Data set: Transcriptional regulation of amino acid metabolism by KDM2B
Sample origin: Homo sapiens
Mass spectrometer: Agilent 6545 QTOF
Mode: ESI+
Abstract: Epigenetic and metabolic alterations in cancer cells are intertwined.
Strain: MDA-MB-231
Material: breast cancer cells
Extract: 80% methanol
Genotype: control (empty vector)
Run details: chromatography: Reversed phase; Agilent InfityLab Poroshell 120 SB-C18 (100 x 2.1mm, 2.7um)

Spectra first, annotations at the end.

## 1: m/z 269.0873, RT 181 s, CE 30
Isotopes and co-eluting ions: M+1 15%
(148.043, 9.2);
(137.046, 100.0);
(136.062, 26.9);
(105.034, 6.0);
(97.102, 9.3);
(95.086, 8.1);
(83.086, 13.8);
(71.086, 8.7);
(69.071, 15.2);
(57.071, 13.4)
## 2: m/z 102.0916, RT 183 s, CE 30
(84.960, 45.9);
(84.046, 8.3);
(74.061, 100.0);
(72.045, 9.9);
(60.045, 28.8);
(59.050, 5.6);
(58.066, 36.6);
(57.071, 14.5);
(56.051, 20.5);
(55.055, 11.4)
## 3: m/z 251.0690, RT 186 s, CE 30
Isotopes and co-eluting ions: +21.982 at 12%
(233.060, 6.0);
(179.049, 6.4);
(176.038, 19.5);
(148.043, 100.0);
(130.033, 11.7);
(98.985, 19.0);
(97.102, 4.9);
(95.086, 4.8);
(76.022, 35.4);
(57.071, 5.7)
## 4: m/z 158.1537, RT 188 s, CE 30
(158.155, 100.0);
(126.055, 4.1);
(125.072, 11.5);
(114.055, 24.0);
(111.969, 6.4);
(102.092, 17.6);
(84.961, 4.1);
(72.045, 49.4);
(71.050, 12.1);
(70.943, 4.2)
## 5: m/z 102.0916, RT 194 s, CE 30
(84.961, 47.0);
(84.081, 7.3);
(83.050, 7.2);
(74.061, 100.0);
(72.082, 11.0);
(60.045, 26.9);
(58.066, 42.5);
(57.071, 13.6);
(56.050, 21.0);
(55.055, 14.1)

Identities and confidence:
1 (269.0873): Ion C10H13N4O5+, likely [M+H]+ of C10H12N4O5; structure open.
Fragment ions: 137.046 C5H5N4O+ (C5H8O4 lost) | 105.034 C7H5O+ (C3H8N4O4 lost) | 97.102 C7H13+ (C3N4O5 lost) | 95.086 C7H11+ (C3H2N4O5 lost) | 83.086 C6H11+ (C4H2N4O5 lost) | 69.071 C5H9+ | 57.071 C4H9+
Candidates for C10H12N4O5 [M+H]+, with the chance of each: Inosine, O=c1nc[nH]c2c1ncn2C1OC(CO)C(O)C1O 0.40 | Allopurinol riboside, OCC1OC(n2ncc3c(O)ncnc32)C(O)C1O 0.14 | none of these 0.46
2 (102.0916): Ion formula C5H12NO+; adduct and structure open.
Fragment ions: 74.061 C3H8NO+ (C2H4 lost) | 72.045 C3H6NO+ (C2H6 lost) | 60.045 C2H6NO+ (C3H6 lost) | 59.050 C3H7O+ (C2H5N lost) | 58.066 C3H8N+ (C2H4O lost) | 57.071 C4H9+ (CH3NO lost) | 56.051 C3H6N+ (C2H6O lost) | 55.055 C4H7+ (CH5NO lost)
3 (251.0690): Ion C8H15N2O5S+, likely [M+H]+ of C8H14N2O5S; structure open. Likely class: Carboxylic acids and derivatives.
Fragment ions: 233.060 C8H13N2O4S+ (H2O lost) | 179.049 C5H11N2O3S+ (C3H4O2 lost) | 176.038 C6H10NO3S+ (C2H5NO2 lost) | 148.043 C5H10NO2S+ (C3H5NO3 lost) | 130.033 C5H8NOS+ (C3H7NO4 lost) | 97.102 C7H13+ (CH2N2O5S lost) | 95.086 C7H11+ (CH4N2O5S lost) | 76.022 C2H6NS+ (C6H9NO5 lost) | 57.071 C4H9+ (C4H6N2O5S lost)
Candidates for C8H14N2O5S [M+H]+, with the chance of each: CC(O)C(=O)NC(CS)C(=O)NCC(=O)O (in silico) 0.21 | none of these 0.79
4 (158.1537): Ion C9H20NO+, likely [M+H]+ of C9H19NO; structure open.
Fragment ions: 158.155 precursor | 102.092 C5H12NO+ (C4H8 lost) | 72.045 C3H6NO+ (C6H14 lost) | 71.050 C4H7O+ (C5H13N lost)
5 (102.0916): Ion formula C5H12NO+; adduct and structure open.
Fragment ions: 84.081 C5H10N+ (H2O lost) | 74.061 C3H8NO+ (C2H4 lost) | 72.082 C4H10N+ (CH2O lost) | 60.045 C2H6NO+ (C3H6 lost) | 58.066 C3H8N+ (C2H4O lost) | 57.071 C4H9+ (CH3NO lost) | 56.050 C3H6N+ (C2H6O lost) | 55.055 C4H7+ (CH5NO lost)
